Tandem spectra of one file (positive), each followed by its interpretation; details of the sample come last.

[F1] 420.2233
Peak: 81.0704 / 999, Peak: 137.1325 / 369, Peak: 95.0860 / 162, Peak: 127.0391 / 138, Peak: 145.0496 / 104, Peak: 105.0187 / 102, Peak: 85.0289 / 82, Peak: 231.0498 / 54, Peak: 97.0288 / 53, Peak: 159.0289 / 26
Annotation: Ion C19H34NO9+, likely [M+NH4]+ of C19H30O9; structure open. RT 6.2 min.
Assigned peaks: 81.0704: C6H9+ | 85.0289: C4H5O2+ | 95.0860: C7H11+ | 97.0288: C5H5O2+ | 105.0187: C3H5O4+ | 127.0391: C6H7O3+ | 137.1325: C10H17+ | 145.0496: C6H9O4+ | 231.0498: C9H11O7+
Chance of each structure for C19H30O9 [M+NH4]+: C=CC(C)(CCC=C(C)C)OC1OC(COC(=O)CC(=O)O)C(O)C(O)C1O (44%) | CC(C)=CCCC(C)=CCOC1OC(COC(=O)CC(=O)O)C(O)C(O)C1O (33%) | none of these (23%)

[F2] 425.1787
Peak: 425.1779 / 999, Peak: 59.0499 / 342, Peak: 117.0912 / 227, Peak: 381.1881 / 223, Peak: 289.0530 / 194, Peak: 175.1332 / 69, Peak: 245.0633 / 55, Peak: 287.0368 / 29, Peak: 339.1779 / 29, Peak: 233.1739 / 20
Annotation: Ion C19H30NaO9+, likely [M+Na]+ of C19H30O9; structure open. RT 6.2 min.
Assigned peaks: 59.0499: C3H7O+ | 117.0912: C6H13O2+ | 175.1332: C9H19O3+ | 245.0633: C8H14NaO7+ | 287.0368: C9H12NaO9+ | 289.0530: C9H14NaO9+ | 339.1779: C16H28NaO6+ (loss of C3H2O3) | 381.1881: C18H30NaO7+ (loss of CO2) | 425.1779: C19H30NaO9+ (precursor)
Chance of each structure for C19H30O9 [M+Na]+: C=CC(C)(CCC=C(C)C)OC1OC(COC(=O)CC(=O)O)C(O)C(O)C1O (41%) | CC(C)=CCCC(C)=CCOC1OC(COC(=O)CC(=O)O)C(O)C(O)C1O (19%) | none of these (40%)

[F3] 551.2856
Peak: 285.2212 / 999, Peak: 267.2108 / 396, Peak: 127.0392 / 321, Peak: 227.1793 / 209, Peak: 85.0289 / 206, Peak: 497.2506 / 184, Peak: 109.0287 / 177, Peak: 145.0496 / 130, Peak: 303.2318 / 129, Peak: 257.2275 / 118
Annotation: The ion is C29H43O10+. RT 6.3 min.
Assigned peaks: 85.0289: C4H5O2+ | 109.0287: C6H5O2+ | 127.0392: C6H7O3+ | 145.0496: C6H9O4+ | 227.1793: C17H23+ | 257.2275: C19H29+ | 267.2108: C20H27+ | 285.2212: C20H29O+ | 303.2318: C20H31O2+

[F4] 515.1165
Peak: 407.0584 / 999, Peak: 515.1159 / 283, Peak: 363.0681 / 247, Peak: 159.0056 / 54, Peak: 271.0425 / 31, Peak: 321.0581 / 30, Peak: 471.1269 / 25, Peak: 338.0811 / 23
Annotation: Ion C23H24NaO12+, likely [M+Na]+ of C23H24O12; structure open. RT 6.3 min.
Assigned peaks: 159.0056: C7H4NaO3+ | 363.0681: C15H16NaO9+ | 407.0584: C16H16NaO11+ | 515.1159: C23H24NaO12+ (precursor)

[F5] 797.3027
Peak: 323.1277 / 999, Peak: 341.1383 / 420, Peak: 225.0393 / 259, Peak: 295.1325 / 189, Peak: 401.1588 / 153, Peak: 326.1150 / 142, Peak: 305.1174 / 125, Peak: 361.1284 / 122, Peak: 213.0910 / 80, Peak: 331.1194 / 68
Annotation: Not annotated. RT 6.4 min.

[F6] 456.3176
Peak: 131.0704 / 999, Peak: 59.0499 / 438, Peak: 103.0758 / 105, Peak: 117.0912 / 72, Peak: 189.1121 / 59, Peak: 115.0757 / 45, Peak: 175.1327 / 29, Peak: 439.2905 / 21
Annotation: Ion C21H46NO9+, likely [M+NH4]+ of C21H42O9; structure open. Likely class: Organooxygen compounds. RT 6.4 min.
Assigned peaks: 59.0499: C3H7O+ | 103.0758: C5H11O2+ | 115.0757: C6H11O2+ | 117.0912: C6H13O2+ | 131.0704: C6H11O3+ | 189.1121: C9H17O4+
Chance of each structure for C21H42O9 [M+NH4]+: CC(O)COC(C)COC(C)COC(C)COC(C)COC(C)COC(C)C(=O)O (in silico) (15%) | CC(O)COC(C)COC(C)COC(C)COC(C)COC(C)COCCC(=O)O (5%) | none of these (80%)

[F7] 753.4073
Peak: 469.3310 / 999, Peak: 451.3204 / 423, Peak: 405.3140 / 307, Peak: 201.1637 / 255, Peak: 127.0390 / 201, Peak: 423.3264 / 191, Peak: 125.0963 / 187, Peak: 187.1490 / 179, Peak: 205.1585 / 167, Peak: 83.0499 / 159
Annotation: Ion C39H61O14+, likely [M+H]+ of C39H60O14; structure open. RT 6.4 min.
Assigned peaks: 83.0499: C5H7O+ | 125.0963: C8H13O+ | 127.0390: C6H7O3+ | 187.1490: C14H19+ | 201.1637: C15H21+ | 205.1585: C14H21O+ | 423.3264: C29H43O2+ | 451.3204: C30H43O3+ | 469.3310: C30H45O4+

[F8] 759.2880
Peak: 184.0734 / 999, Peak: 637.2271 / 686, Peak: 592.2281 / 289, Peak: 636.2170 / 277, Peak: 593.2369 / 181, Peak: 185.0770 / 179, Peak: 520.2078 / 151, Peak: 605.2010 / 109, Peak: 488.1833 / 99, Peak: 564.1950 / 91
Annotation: Not annotated. RT 6.4 min.

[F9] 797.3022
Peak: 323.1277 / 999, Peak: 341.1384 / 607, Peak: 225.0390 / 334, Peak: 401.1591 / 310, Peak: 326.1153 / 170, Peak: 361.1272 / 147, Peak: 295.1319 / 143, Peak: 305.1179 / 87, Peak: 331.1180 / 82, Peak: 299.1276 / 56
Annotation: Unknown. RT 6.4 min.

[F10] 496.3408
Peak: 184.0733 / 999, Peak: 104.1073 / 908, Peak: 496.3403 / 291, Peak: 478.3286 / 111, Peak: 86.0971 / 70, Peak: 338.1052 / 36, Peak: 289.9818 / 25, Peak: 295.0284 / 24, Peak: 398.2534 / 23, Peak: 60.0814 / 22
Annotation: lysophosphatidylcholine; LPC 16:0; C24H50NO7P; [M+H]+. RT 6.7 min.
Assigned peaks: 86.0971: C5H12N+ | 104.1073: C5H14NO+ | 184.0733: C5H15NO4P+ | 478.3286: C24H49NO6P+ (loss of H2O) | 496.3403: C24H51NO7P+ (precursor)

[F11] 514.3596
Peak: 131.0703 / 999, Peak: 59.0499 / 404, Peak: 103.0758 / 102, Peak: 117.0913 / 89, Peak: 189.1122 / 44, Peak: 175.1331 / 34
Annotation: Ion C24H52NO10+, likely [M+NH4]+ of C24H48O10; structure open. RT 6.7 min.
Assigned peaks: 59.0499: C3H7O+ | 103.0758: C5H11O2+ | 117.0913: C6H13O2+ | 131.0703: C6H11O3+ | 189.1122: C9H17O4+
Chance of each structure for C24H48O10 [M+NH4]+: CC(O)COC(C)COC(C)COC(C)COC(C)COC(C)COC(C)COC(C)C(=O)O (in silico) (16%) | CC(O)COC(C)COC(C)COC(C)C(=O)OC(C)COC(C)COC(C)COC(C)CO (8%) | CC(O)COC(C)COC(C)COC(C)COC(C)COC(C)COC(C)COCCC(=O)O (4%) | none of these (72%)

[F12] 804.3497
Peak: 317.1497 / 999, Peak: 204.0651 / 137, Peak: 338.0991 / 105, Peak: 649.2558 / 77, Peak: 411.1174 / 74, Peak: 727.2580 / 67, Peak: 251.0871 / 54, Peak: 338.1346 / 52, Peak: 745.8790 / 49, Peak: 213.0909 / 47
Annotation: Unassigned. RT 6.8 min.

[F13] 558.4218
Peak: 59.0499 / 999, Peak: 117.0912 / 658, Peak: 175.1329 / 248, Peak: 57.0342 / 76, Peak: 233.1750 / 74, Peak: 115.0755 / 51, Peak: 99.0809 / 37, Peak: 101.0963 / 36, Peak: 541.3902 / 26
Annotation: PPG (9), CC(O)COC(C)COC(C)COC(C)COC(C)COC(C)COC(C)COC(C)COC(C)CO; C27H56O10, [M+NH4]+. No standard was run. Likely class: Organooxygen compounds. RT 7.1 min.
Assigned peaks: 57.0342: C3H5O+ | 59.0499: C3H7O+ | 115.0755: C6H11O2+ | 117.0912: C6H13O2+ | 175.1329: C9H19O3+ | 233.1750: C12H25O4+
Chance of each structure for C27H56O10 [M+NH4]+: PPG (9), CC(O)COC(C)COC(C)COC(C)COC(C)COC(C)COC(C)COC(C)COC(C)CO (96%) | none of these (4%)

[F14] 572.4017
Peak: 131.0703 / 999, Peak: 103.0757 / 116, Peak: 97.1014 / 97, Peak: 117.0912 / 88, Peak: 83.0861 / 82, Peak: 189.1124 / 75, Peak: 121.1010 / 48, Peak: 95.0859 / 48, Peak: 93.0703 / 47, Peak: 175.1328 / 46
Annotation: Ion C27H58NO11+, likely [M+NH4]+ of C27H54O11; structure open. RT 7.2 min.
Assigned peaks: 83.0861: C6H11+ | 93.0703: C7H9+ | 95.0859: C7H11+ | 97.1014: C7H13+ | 103.0757: C5H11O2+ | 117.0912: C6H13O2+ | 121.1010: C9H13+ | 131.0703: C6H11O3+ | 175.1328: C9H19O3+ | 189.1124: C9H17O4+
Chance of each structure for C27H54O11 [M+NH4]+: CC(O)COC(C)COC(C)COC(C)COC(C)COC(C)COC(C)COC(C)COC(C)C(=O)O (in silico) (12%) | CC(O)COC(C)COC(C)COC(C)COC(C)COC(C)COC(C)COC(C)COCCC(=O)O (5%) | CC(O)COC(C)COC(C)COC(C)C(=O)OC(C)COC(C)COC(C)COC(C)COC(C)CO (5%) | none of these (78%)

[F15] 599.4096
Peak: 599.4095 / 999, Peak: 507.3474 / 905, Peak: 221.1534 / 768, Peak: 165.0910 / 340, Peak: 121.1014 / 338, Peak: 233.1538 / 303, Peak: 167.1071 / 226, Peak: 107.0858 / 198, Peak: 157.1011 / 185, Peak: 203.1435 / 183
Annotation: The ion is C40H55O4+. RT 7.3 min.
Assigned peaks: 107.0858: C8H11+ | 121.1014: C9H13+ | 157.1011: C12H13+ | 165.0910: C10H13O2+ | 167.1071: C10H15O2+ | 203.1435: C14H19O+ | 221.1534: C14H21O2+ | 233.1538: C15H21O2+ | 507.3474: C33H47O4+ (loss of C7H8) | 599.4095: C40H55O4+ (precursor)

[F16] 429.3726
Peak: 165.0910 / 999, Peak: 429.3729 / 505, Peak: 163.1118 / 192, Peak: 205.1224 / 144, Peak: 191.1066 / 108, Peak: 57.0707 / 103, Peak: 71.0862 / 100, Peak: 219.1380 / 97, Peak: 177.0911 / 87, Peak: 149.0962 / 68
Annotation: The ion is C29H49O2+. Likely class: Prenol lipids. RT 7.7 min.
Assigned peaks: 57.0707: C4H9+ | 71.0862: C5H11+ | 149.0962: C10H13O+ | 163.1118: C11H15O+ | 165.0910: C10H13O2+ | 177.0911: C11H13O2+ | 191.1066: C12H15O2+ | 205.1224: C13H17O2+ | 219.1380: C14H19O2+ | 429.3729: C29H49O2+ (precursor)

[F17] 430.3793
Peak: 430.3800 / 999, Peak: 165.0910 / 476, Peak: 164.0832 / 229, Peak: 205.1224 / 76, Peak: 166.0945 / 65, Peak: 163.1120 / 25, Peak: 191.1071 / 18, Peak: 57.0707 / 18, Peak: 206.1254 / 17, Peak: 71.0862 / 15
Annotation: Not annotated. RT 7.9 min.

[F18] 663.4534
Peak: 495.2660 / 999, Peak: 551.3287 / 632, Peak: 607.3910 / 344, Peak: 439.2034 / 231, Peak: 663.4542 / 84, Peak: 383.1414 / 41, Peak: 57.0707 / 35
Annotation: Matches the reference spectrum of Tris(2,4-di-tert-butylphenyl)phosphate. Formula C42H63O4P, ion [M+H]+, structure CC(C)(C)c1ccc(OP(=O)(Oc2ccc(C(C)(C)C)cc2C(C)(C)C)Oc2ccc(C(C)(C)C)cc2C(C)(C)C)c(C(C)(C)C)c1. Stereochemistry is not determined. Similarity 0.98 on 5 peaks. RT 8.1 min.
Assigned peaks: 383.1414: C22H24O4P+ | 439.2034: C26H32O4P+ | 495.2660: C30H40O4P+ | 551.3287: C34H48O4P+ | 607.3910: C38H56O4P+ (loss of C4H8) | 663.4542: C42H64O4P+ (precursor)

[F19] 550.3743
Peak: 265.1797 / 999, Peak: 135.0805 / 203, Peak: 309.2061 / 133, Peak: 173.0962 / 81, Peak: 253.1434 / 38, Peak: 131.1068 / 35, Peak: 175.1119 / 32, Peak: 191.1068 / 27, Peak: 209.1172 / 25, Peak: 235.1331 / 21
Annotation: The ion is C31H52NO7+. RT 8.3 min.
Assigned peaks: 135.0805: C9H11O+ | 173.0962: C12H13O+ | 265.1797: C16H25O3+ | 309.2061: C18H29O4+

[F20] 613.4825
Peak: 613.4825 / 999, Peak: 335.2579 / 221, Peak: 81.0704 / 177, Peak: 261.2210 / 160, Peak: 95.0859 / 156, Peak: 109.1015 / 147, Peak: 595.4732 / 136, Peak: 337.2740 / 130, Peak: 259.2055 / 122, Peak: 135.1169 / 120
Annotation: The ion is C39H65O5+. RT 8.4 min.
Assigned peaks: 81.0704: C6H9+ | 95.0859: C7H11+ | 109.1015: C8H13+ | 135.1169: C10H15+ | 259.2055: C18H27O+ | 261.2210: C18H29O+ | 335.2579: C21H35O3+ | 337.2740: C21H37O3+ | 595.4732: C39H63O4+ (loss of H2O) | 613.4825: C39H65O5+ (precursor)

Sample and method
Species: Plectranthus barbatus
Instrument: Orbitrap Fusion
Sample: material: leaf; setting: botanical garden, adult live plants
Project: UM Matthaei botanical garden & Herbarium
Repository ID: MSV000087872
